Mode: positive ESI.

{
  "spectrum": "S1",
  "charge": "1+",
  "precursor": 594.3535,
  "data": {"95.085": 4, "104.073": 2, "104.108": [24, "C5H14NO+"], "105.114": 2, "107.086": 3, "133.104": 3, "139.018": 2, "146.982": [14, "C2H5NaO4P+"], "149.133": 2, "159.031": 2, "164.036": 2, "184.073": 100, "185.076": 9, "199.093": 2, "246.993": 2, "253.193": 2, "257.223": 3, "274.020": 2, "277.111": 2, "321.189": 4, "338.178": 2, "389.298": 5, "411.290": 3, "457.288": 3, "475.223": 2, "512.287": 3, "533.267": 3, "534.191": 2, "535.186": 6, "535.279": [43, "C27H45NaO7P+"], "536.212": 5, "536.278": [12, "C26H44NNaO7P+"], "537.261": 4, "555.242": 3, "557.290": 3, "573.258": 2}
}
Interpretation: The ion is C30H54NNaO7P+. (p = 0.98). It comes off at 6.2 min.

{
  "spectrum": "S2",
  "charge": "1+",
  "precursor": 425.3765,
  "data": {"95.085": [7, "C7H11+"], "107.084": [6, "C8H11+"], "109.102": [14, "C8H13+"], "119.085": [10, "C9H11+"], "121.101": [11, "C9H13+"], "133.097": 9, "135.115": 13, "137.132": [9, "C10H17+"], "145.102": [9, "C11H13+"], "147.115": 14, "148.121": 5, "149.132": [10, "C11H17+"], "159.119": 18, "161.130": 14, "163.146": 7, "173.132": [15, "C13H17+"], "175.147": [7, "C13H19+"], "177.159": 5, "185.133": [7, "C14H17+"], "187.148": [12, "C14H19+"], "189.164": [6, "C14H21+"], "199.146": 7, "201.162": [13, "C15H21+"], "203.177": 7, "213.164": [6, "C16H21+"], "215.179": [100, "C16H23+"], "216.183": 18, "217.190": 7, "227.178": [11, "C17H23+"], "229.197": [7, "C17H25+"], "233.189": [5, "C16H25O+"], "241.192": 10, "255.210": [19, "C19H27+"], "257.225": [5, "C19H29+"], "283.236": 6, "407.359": 12}
}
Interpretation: The ion is C30H49O+. (p = 1.00). It comes off at 7.0 min.

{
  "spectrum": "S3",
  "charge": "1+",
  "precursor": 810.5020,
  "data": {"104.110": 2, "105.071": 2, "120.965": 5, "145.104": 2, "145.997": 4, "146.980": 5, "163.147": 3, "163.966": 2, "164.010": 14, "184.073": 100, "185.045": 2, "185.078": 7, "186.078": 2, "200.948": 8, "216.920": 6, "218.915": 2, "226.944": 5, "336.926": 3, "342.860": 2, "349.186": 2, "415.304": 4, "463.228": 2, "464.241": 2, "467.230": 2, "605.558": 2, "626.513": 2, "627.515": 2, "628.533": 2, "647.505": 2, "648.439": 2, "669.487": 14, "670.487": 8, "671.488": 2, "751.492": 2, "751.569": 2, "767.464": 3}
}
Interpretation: The ion is C45H74NNaO8P+. (p = 0.95). It comes off at 8.6 min.

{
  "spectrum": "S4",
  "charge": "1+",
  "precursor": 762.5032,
  "data": {"95.088": 5, "105.069": [6, "C8H9+"], "120.965": 32, "133.102": [8, "C10H13+"], "158.960": 8, "164.007": [100, "C2H8NNaO4P+"], "165.009": 6, "184.075": [18, "C12H10NO+"], "200.956": [7, "C4H3NaO6P+"], "203.176": 5, "216.922": 19, "218.918": 10, "226.949": 48, "239.242": 5, "313.270": 20, "314.278": 7, "339.289": 8, "352.897": 6, "415.209": 6, "433.232": 7, "463.229": 8, "560.272": 6, "599.501": 41, "600.456": 6, "600.518": 14, "601.509": 5, "621.488": 97, "622.484": 52, "623.498": 24, "624.501": 8, "625.522": [11, "C39H70NaO4+"], "639.491": 5, "719.460": [37, "C39H69NaO8P+"], "720.386": 4, "720.461": 12, "762.503": [25, "C41H74NNaO8P+ precursor"]}
}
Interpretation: The ion is C41H74NNaO8P+. (p = 0.95). It comes off at 12.2 min.

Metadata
Source given for the study: animalia
Acquired on: maXis
Preparation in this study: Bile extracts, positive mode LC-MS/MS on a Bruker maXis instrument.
Method: positive mode LC-MS/MS, maXis
Material: bile
Title: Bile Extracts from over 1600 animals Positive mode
Keywords: Bile Acids, Animals, Bile Salts
